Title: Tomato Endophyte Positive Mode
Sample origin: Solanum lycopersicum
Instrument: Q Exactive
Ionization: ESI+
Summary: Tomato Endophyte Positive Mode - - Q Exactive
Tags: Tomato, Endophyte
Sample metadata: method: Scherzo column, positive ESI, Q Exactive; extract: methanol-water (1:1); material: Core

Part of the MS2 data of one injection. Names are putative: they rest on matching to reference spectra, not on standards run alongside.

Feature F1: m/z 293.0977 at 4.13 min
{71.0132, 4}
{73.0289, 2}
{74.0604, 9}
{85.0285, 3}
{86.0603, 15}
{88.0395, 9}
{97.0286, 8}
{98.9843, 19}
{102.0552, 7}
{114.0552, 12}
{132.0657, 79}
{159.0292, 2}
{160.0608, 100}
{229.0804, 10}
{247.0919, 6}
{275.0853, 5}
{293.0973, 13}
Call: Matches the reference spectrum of EDTA. Formula C10H16N2O8, ion [M+H]+, structure O=C(O)CN(CCN(CC(=O)O)CC(=O)O)CC(=O)O. (Carboxylic acids and derivatives).
Peaks:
- 74.0604 = C3H8NO+
- 86.0603 = C4H8NO+
- 88.0395 = C3H6NO2+
- 102.0552 = C4H8NO2+
- 114.0552 = C5H8NO2+
- 132.0657 = C5H10NO3+
- 160.0608 = C6H10NO4+ from *CCN(CC(=O)O)CC(=O)O
- 247.0919 = C9H15N2O6+ (CH2O2 lost)
- 293.0973 = C10H17N2O8+ precursor

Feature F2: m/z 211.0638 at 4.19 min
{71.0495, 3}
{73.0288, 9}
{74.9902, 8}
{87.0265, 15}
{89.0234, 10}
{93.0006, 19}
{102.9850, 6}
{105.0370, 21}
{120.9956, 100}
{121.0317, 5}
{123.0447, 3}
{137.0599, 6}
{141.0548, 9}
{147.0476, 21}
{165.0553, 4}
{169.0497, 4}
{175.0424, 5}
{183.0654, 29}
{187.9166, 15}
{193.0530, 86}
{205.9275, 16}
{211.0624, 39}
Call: Likely formula C7H14O5S ([M+H]+, ion C7H15O5S+). Estimated probability 0.90.
Peaks:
- 73.0288 = C3H5O2+
- 74.9902 = C2H3OS+
- 87.0265 = C4H7S+
- 89.0234 = C3H5O3+
- 93.0006 = C2H5O2S+
- 102.9850 = C3H3O2S+
- 105.0370 = C4H9OS+
- 120.9956 = C3H5O3S+ (C4H10O2 lost)
- 121.0317 = C4H9O2S+ (C3H6O3 lost)
- 141.0548 = C7H9O3+ (H6O2S lost)
- 147.0476 = C6H11O2S+ (CH2O2 + H2O lost)
- 175.0424 = C7H11O3S+ (2 H2O lost)
- 193.0530 = C7H13O4S+ (H2O lost)
- 211.0624 = C7H15O5S+ precursor

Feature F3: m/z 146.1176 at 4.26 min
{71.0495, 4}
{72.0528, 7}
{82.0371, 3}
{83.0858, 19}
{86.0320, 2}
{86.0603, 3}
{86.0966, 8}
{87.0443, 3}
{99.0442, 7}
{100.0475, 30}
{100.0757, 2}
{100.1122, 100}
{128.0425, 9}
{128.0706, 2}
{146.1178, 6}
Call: The ion is C7H16NO2+. Class: Carboxylic acids and derivatives. Estimated probability 1.00.
Peaks:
- 83.0858 = C6H11+ (CH5NO2 lost)
- 86.0966 = C5H12N+ (C2H4O2 lost)
- 100.1122 = C6H14N+ (CH2O2 lost)
- 146.1178 = C7H16NO2+ precursor

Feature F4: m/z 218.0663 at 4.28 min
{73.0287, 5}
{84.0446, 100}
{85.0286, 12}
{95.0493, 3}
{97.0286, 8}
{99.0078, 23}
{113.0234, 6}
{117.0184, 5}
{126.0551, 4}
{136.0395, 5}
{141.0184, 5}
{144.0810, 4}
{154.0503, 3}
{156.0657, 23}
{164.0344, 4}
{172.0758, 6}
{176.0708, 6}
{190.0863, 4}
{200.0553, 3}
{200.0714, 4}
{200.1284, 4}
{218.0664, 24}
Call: The ion is C8H12NO6+. Estimated probability 0.97.
Peaks:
- 73.0287 = C3H5O2+
- 84.0446 = C4H6NO+
- 85.0286 = C4H5O2+
- 97.0286 = C5H5O2+
- 99.0078 = C4H3O3+
- 113.0234 = C5H5O3+
- 117.0184 = C4H5O4+
- 126.0551 = C6H8NO2+ (C2H4O4 lost)
- 136.0395 = C7H6NO2+ (CH6O4 lost)
- 141.0184 = C6H5O4+ (C2H7NO2 lost)
- 156.0657 = C7H10NO3+ (CH2O3 lost)
- 164.0344 = C8H6NO3+ (3 H2O lost)
- 218.0664 = C8H12NO6+ precursor
Possible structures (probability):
- CC1=NC2C(O1)OC(C(=O)O)C(O)C2O as [M+H]+, p=9%
- C#CNC1OC(C(=O)O)C(O)C(O)C1O as [M+H]+ (in silico), p=6%
- N-acetyl-3,4,5,6-tetrahydroxyoxane-2-carboxamide, CC(=O)NC(=O)C1OC(O)C(O)C(O)C1O as [M+H-H2O]+, p=3%
- other, p=82%

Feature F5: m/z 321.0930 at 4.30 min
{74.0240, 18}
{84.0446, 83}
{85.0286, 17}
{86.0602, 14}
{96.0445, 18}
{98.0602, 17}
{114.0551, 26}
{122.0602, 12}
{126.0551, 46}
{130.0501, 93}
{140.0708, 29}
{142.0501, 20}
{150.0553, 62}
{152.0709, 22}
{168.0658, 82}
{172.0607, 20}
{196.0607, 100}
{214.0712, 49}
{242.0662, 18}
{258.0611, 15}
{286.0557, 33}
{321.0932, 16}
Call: The ion is C11H17N2O9+. Class: Carboxylic acids and derivatives. Estimated probability 0.96.
Peaks:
- 74.0240 = C2H4NO2+
- 84.0446 = C4H6NO+
- 85.0286 = C4H5O2+
- 86.0602 = C4H8NO+
- 96.0445 = C5H6NO+
- 98.0602 = C5H8NO+
- 114.0551 = C5H8NO2+
- 122.0602 = C7H8NO+
- 126.0551 = C6H8NO2+
- 130.0501 = C5H8NO3+
- 140.0708 = C7H10NO2+
- 142.0501 = C6H8NO3+
- 150.0553 = C8H8NO2+
- 152.0709 = C8H10NO2+
- 168.0658 = C8H10NO3+
- 172.0607 = C7H10NO4+
- 196.0607 = C9H10NO4+
- 214.0712 = C9H12NO5+
- 242.0662 = C10H12NO6+ (CH5NO3 lost)
- 258.0611 = C10H12NO7+ (CH5NO2 lost)
- 286.0557 = C11H12NO8+ (H2O + NH3 lost)
- 321.0932 = C11H17N2O9+ precursor

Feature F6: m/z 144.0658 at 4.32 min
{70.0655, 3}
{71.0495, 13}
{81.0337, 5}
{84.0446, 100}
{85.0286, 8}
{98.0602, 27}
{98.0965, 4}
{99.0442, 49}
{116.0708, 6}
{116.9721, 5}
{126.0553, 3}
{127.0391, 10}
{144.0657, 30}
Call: The ion is C6H10NO3+. Estimated probability 1.00.
Peaks:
- 71.0495 = C4H7O+ (C2H3NO2 lost)
- 81.0337 = C5H5O+ (CH5NO2 lost)
- 84.0446 = C4H6NO+ (C2H4O2 lost)
- 85.0286 = C4H5O2+ (C2H5NO lost)
- 98.0602 = C5H8NO+ (CH2O2 lost)
- 99.0442 = C5H7O2+ (CH3NO lost)
- 116.0708 = C5H10NO2+ (CO lost)
- 127.0391 = C6H7O3+ (NH3 lost)
- 144.0657 = C6H10NO3+ precursor

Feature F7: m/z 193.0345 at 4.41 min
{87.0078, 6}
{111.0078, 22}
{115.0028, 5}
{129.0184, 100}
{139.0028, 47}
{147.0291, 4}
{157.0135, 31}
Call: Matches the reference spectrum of Citric acid. Formula C6H8O7, ion [M+H]+, structure O=C(O)CC(O)(CC(=O)O)C(=O)O. Compound class: Organic acids and derivatives / Carboxylic acids and derivatives.
Peaks:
- 87.0078 = C3H3O3+
- 111.0078 = C5H3O3+ (CH6O4 lost)
- 115.0028 = C4H3O4+ (C2H6O3 lost)
- 129.0184 = C5H5O4+ (CH2O2 + H2O lost)
- 147.0291 = C5H7O5+ (CH2O2 lost)
- 157.0135 = C6H5O5+ (2 H2O lost)

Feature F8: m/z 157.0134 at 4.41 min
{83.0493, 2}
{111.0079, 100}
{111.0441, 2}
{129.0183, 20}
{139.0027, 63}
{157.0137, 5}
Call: The ion is C6H5O5+. May be an in-source fragment. Estimated probability 1.00.
Peaks:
- 111.0079 = C5H3O3+ (CH2O2 lost)
- 129.0183 = C5H5O4+ (CO lost)
- 157.0137 = C6H5O5+ precursor

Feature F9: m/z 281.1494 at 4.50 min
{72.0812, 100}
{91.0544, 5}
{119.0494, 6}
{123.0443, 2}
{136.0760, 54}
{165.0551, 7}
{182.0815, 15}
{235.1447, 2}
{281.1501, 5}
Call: Val-Tyr, C14H20N2O4, [M+H]+, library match (level 2). SMILES CC(C)C(N)C(=O)NC(Cc1ccc(O)cc1)C(=O)O. Class: Organic acids and derivatives / Carboxylic acids and derivatives.
Peaks:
- 72.0812 = C4H10N+ valine immonium
- 91.0544 = C7H7+ benzyl/tropylium
- 119.0494 = C8H7O+
- 123.0443 = C7H7O2+
- 136.0760 = C8H10NO+ tyrosine immonium
- 165.0551 = C9H9O3+ from *C(Cc1ccc(O)cc1)C(=O)O
- 182.0815 = C9H12NO3+ from *NC(Cc1ccc(O)cc1)C(=O)O
- 235.1447 = C13H19N2O2+ (CH2O2 lost)
- 281.1501 = C14H21N2O4+ precursor

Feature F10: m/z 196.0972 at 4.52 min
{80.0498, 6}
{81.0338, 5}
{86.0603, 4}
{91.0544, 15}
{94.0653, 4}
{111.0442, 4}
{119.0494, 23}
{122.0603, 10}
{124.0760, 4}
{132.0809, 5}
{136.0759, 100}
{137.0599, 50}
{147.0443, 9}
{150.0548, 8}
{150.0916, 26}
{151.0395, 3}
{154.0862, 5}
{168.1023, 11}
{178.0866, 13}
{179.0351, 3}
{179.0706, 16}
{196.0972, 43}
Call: Formula C10H13NO3, ion [M+H]+. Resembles Tyrosine methyl ester (COC(=O)C(N)Cc1ccc(O)cc1) but not peak for peak; possibly an isomer. (Organic acids and derivatives / Carboxylic acids and derivatives).
Peaks:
- 91.0544 = C7H7+
- 119.0494 = C8H7O+ (C2H7NO2 lost)
- 136.0759 = C8H10NO+ (C2H4O2 lost)
- 137.0599 = C8H9O2+ (C2H5NO lost)
- 147.0443 = C9H7O2+ (CH7NO lost)
- 179.0706 = C10H11O3+ (NH3 lost)
- 196.0972 = C10H14NO3+ precursor

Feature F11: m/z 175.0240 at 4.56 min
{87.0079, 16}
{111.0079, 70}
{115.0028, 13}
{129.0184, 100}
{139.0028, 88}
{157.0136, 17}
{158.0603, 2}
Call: The ion is C6H7O6+. May be an in-source fragment. Estimated probability 1.00.
Peaks:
- 87.0079 = C3H3O3+ (C3H4O3 lost)
- 111.0079 = C5H3O3+ (CH2O2 + H2O lost)
- 115.0028 = C4H3O4+ (C2H4O2 lost)
- 129.0184 = C5H5O4+ (CH2O2 lost)
- 157.0136 = C6H5O5+ (H2O lost)

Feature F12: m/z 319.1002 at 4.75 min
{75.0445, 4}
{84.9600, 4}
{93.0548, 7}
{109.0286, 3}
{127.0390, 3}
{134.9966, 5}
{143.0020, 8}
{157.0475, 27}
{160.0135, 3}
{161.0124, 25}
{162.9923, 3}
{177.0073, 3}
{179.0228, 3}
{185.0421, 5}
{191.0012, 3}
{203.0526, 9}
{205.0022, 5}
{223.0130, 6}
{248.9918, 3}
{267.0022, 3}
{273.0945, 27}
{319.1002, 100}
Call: Likely formula C11H20O9 ([M+Na]+, ion C11H20NaO9+). Estimated probability 0.97.
Peaks:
- 75.0445 = C3H7O2+
- 93.0548 = C3H9O3+
- 109.0286 = C6H5O2+
- 127.0390 = C6H7O3+
- 157.0475 = C5H10NaO4+
- 185.0421 = C6H10NaO5+
- 203.0526 = C6H12NaO6+
- 273.0945 = C10H18NaO7+ (CH2O2 lost)
- 319.1002 = C11H20NaO9+ precursor

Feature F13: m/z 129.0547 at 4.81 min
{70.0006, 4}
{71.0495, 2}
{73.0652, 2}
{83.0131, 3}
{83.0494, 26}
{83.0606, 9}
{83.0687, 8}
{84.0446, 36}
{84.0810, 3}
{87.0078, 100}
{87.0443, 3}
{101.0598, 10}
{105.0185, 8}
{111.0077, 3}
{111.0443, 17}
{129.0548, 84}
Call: The ion is C6H9O3+. Estimated probability 1.00.
Peaks:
- 83.0494 = C5H7O+ (CH2O2 lost)
- 87.0078 = C3H3O3+ (C3H6 lost)
- 101.0598 = C5H9O2+ (CO lost)
- 111.0443 = C6H7O2+ (H2O lost)
- 129.0548 = C6H9O3+ precursor
Possible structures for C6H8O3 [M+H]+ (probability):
- 6-methyloxane-2,4-dione, CC1CC(=O)CC(=O)O1, p=9%
- 2-ethyl-3-hydroxy-2H-furan-5-one, CCC1OC(=O)C=C1O, p=5%
- other, p=86%

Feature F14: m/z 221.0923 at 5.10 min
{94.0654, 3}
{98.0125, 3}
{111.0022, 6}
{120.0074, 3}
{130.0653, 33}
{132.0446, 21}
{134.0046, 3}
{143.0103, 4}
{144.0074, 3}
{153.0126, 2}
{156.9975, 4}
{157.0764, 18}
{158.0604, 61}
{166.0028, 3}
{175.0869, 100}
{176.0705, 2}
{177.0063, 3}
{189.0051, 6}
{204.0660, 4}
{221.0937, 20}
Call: Likely formula C11H12N2O3 ([M+H]+, ion C11H13N2O3+). Estimated probability 0.95.
Peaks:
- 130.0653 = C9H8N+ (C2H5NO3 lost)
- 132.0446 = C8H6NO+ (C3H7NO2 lost)
- 157.0764 = C10H9N2+ (CH2O2 + H2O lost)
- 158.0604 = C10H8NO+ (CH5NO2 lost)
- 175.0869 = C10H11N2O+ (CH2O2 lost)
- 221.0937 = C11H13N2O3+ precursor
Possible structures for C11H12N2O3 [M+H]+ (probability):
- Oxindolylalanine, NC(CC1C(=O)Nc2ccccc21)C(=O)O, p=58%
- O=C(O)C1CC2c3ccccc3NOC2N1, p=4%
- 2-(3-amino-2-oxo-3,4-dihydro-1H-quinolin-4-yl)acetic acid, NC1C(=O)Nc2ccccc2C1CC(=O)O, p=4%
- O=C(O)C1CC2(O)c3ccccc3NC2N1, p=3%
- other, p=31%

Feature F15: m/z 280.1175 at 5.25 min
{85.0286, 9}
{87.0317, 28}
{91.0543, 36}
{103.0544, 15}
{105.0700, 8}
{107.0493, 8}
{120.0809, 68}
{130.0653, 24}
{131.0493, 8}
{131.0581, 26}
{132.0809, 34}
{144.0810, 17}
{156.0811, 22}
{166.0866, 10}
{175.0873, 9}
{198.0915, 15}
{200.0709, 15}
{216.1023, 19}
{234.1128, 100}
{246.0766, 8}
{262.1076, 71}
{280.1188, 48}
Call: Ion formula probably C14H18NO5+. Estimated probability 0.53.
Peaks:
- 85.0286 = C4H5O2+
- 91.0543 = C7H7+
- 103.0544 = C8H7+
- 105.0700 = C8H9+
- 107.0493 = C7H7O+
- 120.0809 = C8H10N+
- 130.0653 = C9H8N+
- 131.0493 = C9H7O+
- 132.0809 = C9H10N+
- 144.0810 = C10H10N+
- 156.0811 = C11H10N+
- 166.0866 = C9H12NO2+
- 198.0915 = C13H12NO+ (CH6O4 lost)
- 200.0709 = C12H10NO2+ (C2H8O3 lost)
- 216.1023 = C13H14NO2+ (CH2O2 + H2O lost)
- 234.1128 = C13H16NO3+ (CH2O2 lost)
- 246.0766 = C13H12NO4+ (CH6O lost)
- 262.1076 = C14H16NO4+ (H2O lost)
- 280.1188 = C14H18NO5+ precursor

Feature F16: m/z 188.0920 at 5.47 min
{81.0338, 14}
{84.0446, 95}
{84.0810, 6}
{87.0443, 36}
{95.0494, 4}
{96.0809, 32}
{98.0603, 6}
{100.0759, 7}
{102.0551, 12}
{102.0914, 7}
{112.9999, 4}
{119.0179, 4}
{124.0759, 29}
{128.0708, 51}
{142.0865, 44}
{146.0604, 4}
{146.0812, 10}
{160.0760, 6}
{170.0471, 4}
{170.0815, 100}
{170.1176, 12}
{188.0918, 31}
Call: Likely formula C8H13NO4 ([M+H]+, ion C8H14NO4+). Estimated probability 0.78.
Peaks:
- 81.0338 = C5H5O+
- 84.0446 = C4H6NO+
- 84.0810 = C5H10N+
- 87.0443 = C4H7O2+
- 95.0494 = C6H7O+ (C2H7NO3 lost)
- 96.0809 = C6H10N+ (C2H4O4 lost)
- 98.0603 = C5H8NO+ (C3H6O3 lost)
- 100.0759 = C5H10NO+ (C3H4O3 lost)
- 102.0551 = C4H8NO2+ (C4H6O2 lost)
- 102.0914 = C5H12NO+ (C3H2O3 lost)
- 124.0759 = C7H10NO+ (CH2O2 + H2O lost)
- 128.0708 = C6H10NO2+ (C2H4O2 lost)
- 142.0865 = C7H12NO2+ (CH2O2 lost)
- 146.0812 = C6H12NO3+ (C2H2O lost)
- 170.0815 = C8H12NO3+ (H2O lost)
- 188.0918 = C8H14NO4+ precursor

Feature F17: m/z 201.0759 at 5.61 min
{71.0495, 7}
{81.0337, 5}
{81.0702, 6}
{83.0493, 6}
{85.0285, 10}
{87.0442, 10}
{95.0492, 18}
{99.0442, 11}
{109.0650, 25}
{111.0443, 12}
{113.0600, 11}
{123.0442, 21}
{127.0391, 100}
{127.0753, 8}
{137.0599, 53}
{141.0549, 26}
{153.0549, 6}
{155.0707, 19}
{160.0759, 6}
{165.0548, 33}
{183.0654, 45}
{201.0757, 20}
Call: The ion is C9H13O5+. Estimated probability 0.99.
Peaks:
- 71.0495 = C4H7O+
- 81.0337 = C5H5O+
- 81.0702 = C6H9+
- 83.0493 = C5H7O+
- 85.0285 = C4H5O2+
- 87.0442 = C4H7O2+
- 95.0492 = C6H7O+
- 99.0442 = C5H7O2+
- 109.0650 = C7H9O+ (C2H4O4 lost)
- 111.0443 = C6H7O2+ (C3H6O3 lost)
- 113.0600 = C6H9O2+ (C3H4O3 lost)
- 123.0442 = C7H7O2+ (C2H6O3 lost)
- 127.0391 = C6H7O3+ (C3H6O2 lost)
- 127.0753 = C7H11O2+ (C2H2O3 lost)
- 137.0599 = C8H9O2+ (CH2O2 + H2O lost)
- 141.0549 = C7H9O3+ (C2H4O2 lost)
- 153.0549 = C8H9O3+ (CH4O2 lost)
- 155.0707 = C8H11O3+ (CH2O2 lost)
- 165.0548 = C9H9O3+ (2 H2O lost)
- 183.0654 = C9H11O4+ (H2O lost)
- 201.0757 = C9H13O5+ precursor

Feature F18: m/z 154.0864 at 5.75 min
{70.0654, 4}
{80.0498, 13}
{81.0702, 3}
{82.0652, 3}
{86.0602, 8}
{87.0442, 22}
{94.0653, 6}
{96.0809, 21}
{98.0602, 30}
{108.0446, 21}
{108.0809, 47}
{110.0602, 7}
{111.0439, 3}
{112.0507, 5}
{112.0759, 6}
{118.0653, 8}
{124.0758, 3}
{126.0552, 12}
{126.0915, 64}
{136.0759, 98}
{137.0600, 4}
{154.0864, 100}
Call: The ion is C8H12NO2+. Estimated probability 1.00.
Peaks:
- 80.0498 = C5H6N+ (C3H6O2 lost)
- 86.0602 = C4H8NO+ (C4H4O lost)
- 87.0442 = C4H7O2+ (C4H5N lost)
- 94.0653 = C6H8N+ (C2H4O2 lost)
- 96.0809 = C6H10N+ (C2H2O2 lost)
- 98.0602 = C5H8NO+ (C3H4O lost)
- 108.0446 = C6H6NO+ (C2H6O lost)
- 108.0809 = C7H10N+ (CH2O2 lost)
- 110.0602 = C6H8NO+ (C2H4O lost)
- 112.0759 = C6H10NO+ (C2H2O lost)
- 118.0653 = C8H8N+ (2 H2O lost)
- 126.0552 = C6H8NO2+ (C2H4 lost)
- 126.0915 = C7H12NO+ (CO lost)
- 136.0759 = C8H10NO+ (H2O lost)
- 137.0600 = C8H9O2+ (NH3 lost)
- 154.0864 = C8H12NO2+ precursor

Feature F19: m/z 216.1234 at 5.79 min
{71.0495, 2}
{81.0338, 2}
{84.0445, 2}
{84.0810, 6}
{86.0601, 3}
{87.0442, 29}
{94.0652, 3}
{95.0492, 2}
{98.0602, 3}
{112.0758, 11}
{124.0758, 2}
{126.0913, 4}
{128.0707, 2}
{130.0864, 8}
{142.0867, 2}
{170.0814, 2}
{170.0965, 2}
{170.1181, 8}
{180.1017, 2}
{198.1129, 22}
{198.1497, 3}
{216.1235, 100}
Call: Likely formula C10H17NO4 ([M+H]+, ion C10H18NO4+). Estimated probability 0.86.
Peaks:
- 71.0495 = C4H7O+
- 81.0338 = C5H5O+
- 84.0445 = C4H6NO+
- 84.0810 = C5H10N+
- 86.0601 = C4H8NO+
- 87.0442 = C4H7O2+
- 94.0652 = C6H8N+
- 95.0492 = C6H7O+
- 98.0602 = C5H8NO+
- 112.0758 = C6H10NO+
- 124.0758 = C7H10NO+ (C3H8O3 lost)
- 126.0913 = C7H12NO+ (C3H6O3 lost)
- 128.0707 = C6H10NO2+ (C4H8O2 lost)
- 130.0864 = C6H12NO2+ (C4H6O2 lost)
- 142.0867 = C7H12NO2+ (C3H6O2 lost)
- 170.0814 = C8H12NO3+ (C2H6O lost)
- 170.1181 = C9H16NO2+ (CH2O2 lost)
- 180.1017 = C10H14NO2+ (2 H2O lost)
- 198.1129 = C10H16NO3+ (H2O lost)
- 216.1235 = C10H18NO4+ precursor

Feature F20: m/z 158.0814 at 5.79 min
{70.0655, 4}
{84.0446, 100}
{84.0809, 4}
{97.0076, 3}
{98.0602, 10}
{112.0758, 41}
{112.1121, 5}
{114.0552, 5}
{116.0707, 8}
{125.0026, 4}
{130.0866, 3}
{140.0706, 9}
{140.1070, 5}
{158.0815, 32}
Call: The ion is C7H12NO3+. Estimated probability 0.99.
Peaks:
- 84.0446 = C4H6NO+ (C3H6O2 lost)
- 98.0602 = C5H8NO+ (C2H4O2 lost)
- 112.0758 = C6H10NO+ (CH2O2 lost)
- 114.0552 = C5H8NO2+ (C2H4O lost)
- 116.0707 = C5H10NO2+ (C2H2O lost)
- 140.0706 = C7H10NO2+ (H2O lost)
- 158.0815 = C7H12NO3+ precursor

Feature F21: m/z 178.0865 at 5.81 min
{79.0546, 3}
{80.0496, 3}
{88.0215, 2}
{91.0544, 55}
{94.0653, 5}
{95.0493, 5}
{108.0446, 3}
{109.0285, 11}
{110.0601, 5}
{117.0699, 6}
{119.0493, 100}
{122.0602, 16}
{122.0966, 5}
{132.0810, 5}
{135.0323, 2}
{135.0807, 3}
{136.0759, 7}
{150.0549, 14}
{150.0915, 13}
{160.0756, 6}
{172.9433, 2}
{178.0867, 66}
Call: The ion is C10H12NO2+. Estimated probability 1.00.
Peaks:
- 91.0544 = C7H7+ (C3H5NO2 lost)
- 94.0653 = C6H8N+ (C4H4O2 lost)
- 95.0493 = C6H7O+ (C4H5NO lost)
- 109.0285 = C6H5O2+ (C4H7N lost)
- 110.0601 = C6H8NO+ (C4H4O lost)
- 117.0699 = C9H9+ (CH3NO2 lost)
- 119.0493 = C8H7O+ (C2H5NO lost)
- 122.0602 = C7H8NO+ (C3H4O lost)
- 122.0966 = C8H12N+ (C2O2 lost)
- 132.0810 = C9H10N+ (CH2O2 lost)
- 136.0759 = C8H10NO+ (C2H2O lost)
- 150.0549 = C8H8NO2+ (C2H4 lost)
- 150.0915 = C9H12NO+ (CO lost)
- 160.0756 = C10H10NO+ (H2O lost)
- 178.0867 = C10H12NO2+ precursor

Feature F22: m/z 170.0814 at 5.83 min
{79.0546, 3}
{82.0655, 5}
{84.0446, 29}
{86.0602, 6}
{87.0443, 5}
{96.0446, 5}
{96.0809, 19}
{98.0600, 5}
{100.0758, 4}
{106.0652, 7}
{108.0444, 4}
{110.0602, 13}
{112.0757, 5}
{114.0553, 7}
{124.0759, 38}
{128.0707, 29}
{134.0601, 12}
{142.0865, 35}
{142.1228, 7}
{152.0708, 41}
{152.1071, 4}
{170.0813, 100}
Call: The ion is C8H12NO3+. Estimated probability 0.99.
Peaks:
- 79.0546 = C6H7+ (C2H5NO3 lost)
- 82.0655 = C5H8N+ (C3H4O3 lost)
- 84.0446 = C4H6NO+ (C4H6O2 lost)
- 86.0602 = C4H8NO+ (C4H4O2 lost)
- 87.0443 = C4H7O2+ (C4H5NO lost)
- 96.0446 = C5H6NO+ (C3H6O2 lost)
- 96.0809 = C6H10N+ (C2H2O3 lost)
- 98.0600 = C5H8NO+ (C3H4O2 lost)
- 100.0758 = C5H10NO+ (C3H2O2 lost)
- 106.0652 = C7H8N+ (CH2O2 + H2O lost)
- 108.0444 = C6H6NO+ (C2H6O2 lost)
- 110.0602 = C6H8NO+ (C2H4O2 lost)
- 112.0757 = C6H10NO+ (C2H2O2 lost)
- 114.0553 = C5H8NO2+ (C3H4O lost)
- 124.0759 = C7H10NO+ (CH2O2 lost)
- 128.0707 = C6H10NO2+ (C2H2O lost)
- 134.0601 = C8H8NO+ (2 H2O lost)
- 142.0865 = C7H12NO2+ (CO lost)
- 152.0708 = C8H10NO2+ (H2O lost)
- 170.0813 = C8H12NO3+ precursor

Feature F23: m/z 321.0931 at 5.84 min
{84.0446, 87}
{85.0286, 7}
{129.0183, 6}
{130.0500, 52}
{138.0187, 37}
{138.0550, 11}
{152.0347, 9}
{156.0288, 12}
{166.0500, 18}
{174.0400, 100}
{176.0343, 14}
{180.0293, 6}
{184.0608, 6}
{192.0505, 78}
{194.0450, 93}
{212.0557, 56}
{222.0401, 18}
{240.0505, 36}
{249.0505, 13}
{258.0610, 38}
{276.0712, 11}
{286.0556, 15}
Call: Likely formula C11H16N2O9 ([M+H]+, ion C11H17N2O9+). Class: Carboxylic acids and derivatives. Estimated probability 1.00.
Peaks:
- 84.0446 = C4H6NO+
- 85.0286 = C4H5O2+
- 129.0183 = C5H5O4+
- 130.0500 = C5H8NO3+
- 138.0187 = C6H4NO3+
- 138.0550 = C7H8NO2+
- 152.0347 = C7H6NO3+
- 156.0288 = C6H6NO4+
- 166.0500 = C8H8NO3+
- 174.0400 = C6H8NO5+
- 176.0343 = C9H6NO3+
- 180.0293 = C8H6NO4+
- 184.0608 = C8H10NO4+
- 192.0505 = C6H10NO6+
- 194.0450 = C9H8NO4+
- 212.0557 = C9H10NO5+
- 222.0401 = C10H8NO5+ (CH9NO4 lost)
- 240.0505 = C10H10NO6+ (CH7NO3 lost)
- 249.0505 = C11H9N2O5+ (H8O4 lost)
- 258.0610 = C10H12NO7+ (CH5NO2 lost)
- 276.0712 = C10H14NO8+ (CH3NO lost)
- 286.0556 = C11H12NO8+ (H2O + NH3 lost)

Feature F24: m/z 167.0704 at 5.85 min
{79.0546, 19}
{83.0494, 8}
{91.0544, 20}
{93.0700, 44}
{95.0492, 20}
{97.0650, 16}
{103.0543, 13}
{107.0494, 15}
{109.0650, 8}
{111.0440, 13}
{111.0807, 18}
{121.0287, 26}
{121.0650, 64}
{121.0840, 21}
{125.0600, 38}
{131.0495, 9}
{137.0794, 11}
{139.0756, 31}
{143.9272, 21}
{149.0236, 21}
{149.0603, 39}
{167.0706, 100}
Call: The ion is C9H11O3+. Estimated probability 1.00.
Peaks:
- 79.0546 = C6H7+ (C3H4O3 lost)
- 83.0494 = C5H7O+ (C4H4O2 lost)
- 91.0544 = C7H7+ (C2H4O3 lost)
- 93.0700 = C7H9+ (C2H2O3 lost)
- 95.0492 = C6H7O+ (C3H4O2 lost)
- 97.0650 = C6H9O+ (C3H2O2 lost)
- 103.0543 = C8H7+ (CH2O2 + H2O lost)
- 107.0494 = C7H7O+ (C2H4O2 lost)
- 109.0650 = C7H9O+ (C2H2O2 lost)
- 111.0440 = C6H7O2+ (C3H4O lost)
- 111.0807 = C7H11O+ (C2O2 lost)
- 121.0287 = C7H5O2+ (C2H6O lost)
- 121.0650 = C8H9O+ (CH2O2 lost)
- 125.0600 = C7H9O2+ (C2H2O lost)
- 131.0495 = C9H7O+ (2 H2O lost)
- 139.0756 = C8H11O2+ (CO lost)
- 149.0603 = C9H9O2+ (H2O lost)
- 167.0706 = C9H11O3+ precursor

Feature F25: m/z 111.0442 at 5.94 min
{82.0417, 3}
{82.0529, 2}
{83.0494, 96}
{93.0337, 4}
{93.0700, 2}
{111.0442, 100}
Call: The ion is C6H7O2+. Estimated probability 1.00.
Peaks:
- 83.0494 = C5H7O+ (CO lost)
- 111.0442 = C6H7O2+ precursor
